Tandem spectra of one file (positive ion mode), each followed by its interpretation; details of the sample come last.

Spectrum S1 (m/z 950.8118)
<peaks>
95.085 (86) [C7H11+]
109.101 (48) [C8H13+]
121.101 (63) [C9H13+]
131.086 (41) [C10H11+]
135.117 (53) [C10H15+]
265.252 (45) [C18H33O+]
313.252 (59) [C22H33O+]
601.519 (52) [C39H69O4+]
602.523 (51) [C39H70O4+•]
604.538 (53)
651.534 (79) [C43H71O4+]
652.538 (100)
654.555 (50) [C43H74O4+•]
934.793 (94)
</peaks>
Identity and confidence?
[M+NH4]+ of TG 58:7, C61H104O6 (rule-based lipid annotation). Sum composition; the individual chains are not resolved. It comes off at 27.4 min.

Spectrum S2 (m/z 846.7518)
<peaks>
95.085 (24) [C7H11+]
109.101 (17) [C8H13+]
121.101 (13) [C9H13+]
123.117 (10) [C9H15+]
135.117 (10) [C10H15+]
163.148 (10) [C12H19+]
239.236 (17) [C16H31O+]
261.221 (13) [C18H29O+]
313.274 (29) [C19H37O3+]
547.471 (13) [C35H63O4+]
549.487 (24) [C35H65O4+]
551.503 (82) [C35H67O4+]
573.487 (100) [C37H65O4+]
575.503 (19) [C37H67O4+]
</peaks>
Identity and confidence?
Level 3: TG 50:3 | C53H96O6 | [M+NH4]+. Only the total of carbons and double bonds is known. It comes off at 27.3 min.

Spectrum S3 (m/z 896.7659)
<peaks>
93.070 (6) [C7H9+]
95.085 (14) [C7H11+]
109.101 (5) [C8H13+]
121.101 (6) [C9H13+]
123.117 (8) [C9H15+]
133.101 (3)
135.117 (5) [C10H15+]
137.132 (4) [C10H17+]
161.133 (5) [C12H17+]
189.164 (3)
245.227 (4)
263.237 (15) [C18H31O+]
283.705 (3)
599.502 (100) [C39H67O4+]
</peaks>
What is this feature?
[M+NH4]+ of TG 54:6, C57H98O6 (rule-based lipid annotation). Sum composition; the individual chains are not resolved. It comes off at 26.6 min.

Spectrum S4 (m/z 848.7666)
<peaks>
95.085 (13) [C7H11+]
109.101 (10) [C8H13+]
121.101 (4)
123.116 (5) [C9H15+]
135.116 (4) [C10H15+]
137.132 (4) [C10H17+]
239.237 (11) [C16H31O+]
263.236 (5) [C18H31O+]
313.272 (6)
549.487 (17) [C35H65O4+]
551.503 (52) [C35H67O4+]
575.503 (100) [C37H67O4+]
577.518 (10) [C37H69O4+]
603.529 (5)
</peaks>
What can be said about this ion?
triacylglycerol; TG 50:2; C53H98O6; [M+NH4]+. It comes off at 27.6 min.

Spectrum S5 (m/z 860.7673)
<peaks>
95.085 (32) [C7H11+]
109.101 (23) [C8H13+]
121.101 (19) [C9H13+]
123.117 (16) [C9H15+]
135.117 (18) [C10H15+]
263.237 (14) [C18H31O+]
265.252 (17) [C18H33O+]
339.289 (24) [C21H39O3+]
561.487 (84) [C36H65O4+]
563.503 (100) [C36H67O4+]
575.503 (38) [C37H67O4+]
587.502 (47) [C38H67O4+]
601.518 (57) [C39H69O4+]
603.534 (29) [C39H71O4+]
</peaks>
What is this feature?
[M+NH4]+ of TG 51:3, C54H98O6 (rule-based lipid annotation). It comes off at 27.4 min.

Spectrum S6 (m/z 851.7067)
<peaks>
547.472 (5) [C35H63O4+]
549.487 (11) [C35H65O4+]
550.492 (2)
569.455 (6)
571.470 (10)
572.473 (2)
573.487 (5) [C37H65O4+]
575.503 (5) [C37H67O4+]
595.470 (7) [C37H64NaO4+]
596.473 (2)
597.485 (6)
601.519 (5) [C39H69O4+]
623.501 (6) [C39H68NaO4+]
851.709 (100) [precursor]
</peaks>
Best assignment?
C53H96NaO6+; most likely C53H96O6 as [M+Na]+. No structure assigned. Class: Glycerolipids. It comes off at 27.1 min.

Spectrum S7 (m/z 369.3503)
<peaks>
95.085 (8) [C7H11+]
109.101 (11) [C8H13+]
135.117 (16) [C10H15+]
147.117 (22) [C11H15+]
149.132 (9) [C11H17+]
161.132 (21) [C12H17+]
175.148 (10) [C13H19+ loss of C14H26]
189.164 (7) [C14H21+ loss of C13H24]
203.179 (6) [C15H23+ loss of C12H22]
215.179 (8) [C16H23+ loss of C11H22]
243.210 (8) [C18H27+ loss of C9H18]
257.226 (6) [C19H29+ loss of C8H16]
259.242 (8) [C19H31+ loss of C8H14]
369.351 (100) [precursor]
</peaks>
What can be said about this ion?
Ion formula C27H45+; adduct and structure open. Class: Steroids and steroid derivatives. It comes off at 27.5 min.

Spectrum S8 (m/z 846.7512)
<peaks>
95.085 (24) [C7H11+]
97.101 (9) [C7H13+]
109.101 (20) [C8H13+]
121.101 (12) [C9H13+]
123.117 (10) [C9H15+]
135.117 (13) [C10H15+]
137.132 (9) [C10H17+]
237.222 (8) [C16H29O+]
263.237 (13) [C18H31O+]
547.471 (38) [C35H63O4+]
549.487 (100) [C35H65O4+]
573.487 (66) [C37H65O4+]
575.502 (62) [C37H67O4+]
601.519 (35) [C39H69O4+]
</peaks>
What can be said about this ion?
[M+NH4]+ of TG 50:3, C53H96O6 (rule-based lipid annotation). Only the total of carbons and double bonds is known. It comes off at 27.1 min.

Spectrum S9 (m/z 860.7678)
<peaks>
95.085 (23) [C7H11+]
109.101 (13) [C8H13+]
121.101 (8) [C9H13+]
123.117 (11) [C9H15+]
135.117 (8) [C10H15+]
263.236 (13) [C18H31O+]
265.252 (14) [C18H33O+]
561.488 (73) [C36H65O4+]
563.502 (100) [C36H67O4+]
575.505 (29) [C37H67O4+]
587.505 (17) [C38H67O4+]
589.521 (7)
601.517 (59) [C39H69O4+]
785.100 (7)
</peaks>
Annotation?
[M+NH4]+ of TG 51:3, C54H98O6 (rule-based lipid annotation). Sum composition; the individual chains are not resolved. It comes off at 27.3 min.

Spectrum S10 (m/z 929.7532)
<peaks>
339.289 (2) [C21H39O3+]
353.245 (2) [C22H34NaO2+]
577.519 (6) [C37H69O4+]
599.501 (6)
603.534 (5) [C39H71O4+]
625.518 (14)
626.522 (5)
647.501 (21)
648.505 (7)
651.534 (5)
652.538 (2)
673.516 (11) [C43H70NaO4+]
674.520 (4)
929.757 (100) [precursor]
</peaks>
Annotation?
C59H102NaO6+; most likely C59H102O6 as [M+Na]+. No structure assigned. Class: Glycerolipids. It comes off at 27.4 min.

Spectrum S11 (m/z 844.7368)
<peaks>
95.085 (42) [C7H11+]
109.101 (29) [C8H13+]
121.101 (16) [C9H13+]
203.179 (25) [C15H23+]
239.237 (18) [C16H31O+]
285.242 (18) [C17H33O3+]
313.273 (39) [C19H37O3+]
523.472 (100) [C33H63O4+]
545.456 (20) [C35H61O4+]
551.503 (31) [C35H67O4+]
571.473 (71) [C37H63O4+]
575.501 (16) [C37H67O4+]
577.518 (50) [C37H69O4+]
599.506 (24)
</peaks>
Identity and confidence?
triacylglycerol; TG 50:4; C53H94O6; [M+NH4]+. Sum composition; the individual chains are not resolved. It comes off at 26.9 min.

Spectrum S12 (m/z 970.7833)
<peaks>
91.054 (95) [C7H7+]
93.070 (55) [C7H9+]
95.085 (76) [C7H11+]
105.070 (71) [C8H9+]
117.070 (58) [C9H9+]
119.085 (79) [C9H11+]
121.101 (62) [C9H13+]
131.085 (79) [C10H11+]
133.101 (69) [C10H13+]
145.101 (53) [C11H13+]
203.179 (64) [C15H23+]
339.289 (95) [C21H39O3+]
625.518 (100) [C41H69O4+]
649.519 (66) [C43H69O4+]
</peaks>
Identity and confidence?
Lipid: TG 60:11 (C63H100O6, [M+NH4]+). Only the total of carbons and double bonds is known. It comes off at 26.7 min.

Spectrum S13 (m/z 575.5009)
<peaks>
93.070 (14) [C7H9+]
95.085 (83) [C7H11+]
97.101 (19) [C7H13+]
107.085 (12) [C8H11+]
109.101 (55) [C8H13+]
121.101 (23) [C9H13+]
123.117 (37) [C9H15+]
133.101 (11) [C10H13+]
135.117 (19) [C10H15+]
137.133 (20) [C10H17+]
149.132 (13) [C11H17+]
239.237 (14) [C16H31O+]
263.237 (29) [C18H31O+]
575.503 (100) [precursor]
</peaks>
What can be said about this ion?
C37H67O4+; most likely C37H68O5 as [M+H-H2O]+. No structure assigned. Class: Glycerolipids. It comes off at 27.6 min.

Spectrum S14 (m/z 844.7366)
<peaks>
95.085 (33) [C7H11+]
109.101 (24) [C8H13+]
121.101 (25) [C9H13+]
123.117 (19) [C9H15+]
135.117 (21) [C10H15+]
261.221 (18) [C18H29O+]
263.237 (16) [C18H31O+]
545.456 (32) [C35H61O4+]
547.472 (98) [C35H63O4+]
549.487 (100) [C35H65O4+]
571.472 (50) [C37H63O4+]
573.487 (47) [C37H65O4+]
575.503 (18) [C37H67O4+]
599.503 (63) [C39H67O4+]
</peaks>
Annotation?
Lipid: TG 50:4 (C53H94O6, [M+NH4]+). It comes off at 26.7 min.

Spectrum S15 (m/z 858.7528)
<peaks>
95.085 (16) [C7H11+]
109.101 (10) [C8H13+]
121.101 (6) [C9H13+]
123.117 (10) [C9H15+]
135.116 (4)
149.133 (4) [C11H17+]
225.221 (5) [C15H29O+]
245.227 (4)
263.236 (15) [C18H31O+]
299.258 (4) [C18H35O3+]
559.475 (4)
561.487 (100) [C36H65O4+]
587.503 (4)
599.502 (50) [C39H67O4+]
</peaks>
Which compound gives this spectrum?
Level 3: TG 51:4 | C54H96O6 | [M+NH4]+. Only the total of carbons and double bonds is known. It comes off at 26.9 min.

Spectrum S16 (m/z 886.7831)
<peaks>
95.085 (20) [C7H11+]
97.101 (9) [C7H13+]
109.101 (20) [C8H13+]
121.101 (14) [C9H13+]
123.116 (9) [C9H15+]
135.116 (12) [C10H15+]
137.133 (8) [C10H17+]
149.133 (10) [C11H17+]
263.236 (9) [C18H31O+]
265.250 (9)
587.502 (65) [C38H67O4+]
589.519 (100) [C38H69O4+]
599.503 (21) [C39H67O4+]
601.517 (61) [C39H69O4+]
</peaks>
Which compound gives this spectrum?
Level 3: TG 53:4 | C56H100O6 | [M+NH4]+. It comes off at 27.3 min.

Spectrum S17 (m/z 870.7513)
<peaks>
95.085 (13) [C7H11+]
105.074 (8)
121.101 (11) [C9H13+]
171.060 (9)
219.213 (12)
237.222 (17)
263.239 (10)
299.731 (8)
346.235 (8)
529.530 (8)
569.311 (8)
573.488 (100) [C37H65O4+]
599.504 (46) [C39H67O4+]
669.378 (9)
</peaks>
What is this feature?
[M+NH4]+ of TG 52:5, C55H96O6 (rule-based lipid annotation). Only the total of carbons and double bonds is known. It comes off at 26.6 min.

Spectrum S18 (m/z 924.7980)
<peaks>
313.319 (8)
575.567 (13)
577.470 (39) [C35H63NO5+•]
578.488 (6)
601.526 (9)
603.534 (15) [C39H71O4+]
625.519 (38) [C41H69O4+]
626.479 (7) [C39H64NO5+]
627.522 (10)
651.539 (45)
652.481 (8)
889.767 (6)
907.800 (100) [C59H105NO5+•]
908.687 (18)
</peaks>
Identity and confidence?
Ion formula C59H106NO6+; adduct and structure open. Class: Glycerolipids. It comes off at 27.4 min.

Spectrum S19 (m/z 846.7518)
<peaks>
243.222 (3)
261.249 (5)
313.291 (6)
523.480 (4)
547.471 (12) [C35H63O4+]
549.551 (26)
551.494 (100)
573.488 (86) [C37H65O4+]
575.472 (21)
577.521 (14) [C37H69O4+]
601.510 (9)
603.535 (4) [C39H71O4+]
811.719 (24) [C53H95O5+ loss of H2O + NH3]
829.678 (54)
</peaks>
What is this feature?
Level 3: TG 50:3 | C53H96O6 | [M+NH4]+. Only the total of carbons and double bonds is known. It comes off at 27.3 min.

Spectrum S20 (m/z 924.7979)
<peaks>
91.054 (20) [C7H7+]
95.085 (32) [C7H11+]
105.069 (18) [C8H9+]
119.085 (20) [C9H11+]
121.101 (23) [C9H13+]
131.085 (18) [C10H11+]
133.101 (21) [C10H13+]
203.179 (39) [C15H23+]
269.226 (22) [C20H29+]
337.273 (19) [C21H37O3+]
339.289 (20) [C21H39O3+]
341.304 (23) [C21H41O3+]
603.534 (100) [C39H71O4+]
625.516 (18) [C41H69O4+]
</peaks>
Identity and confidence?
[M+NH4]+ of TG 56:6, C59H102O6 (rule-based lipid annotation). It comes off at 27.5 min.

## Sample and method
Species: Homo sapiens
Method: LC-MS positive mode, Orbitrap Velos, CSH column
Material: plasma
Extract: modified Folch chloroform/methanol
Study: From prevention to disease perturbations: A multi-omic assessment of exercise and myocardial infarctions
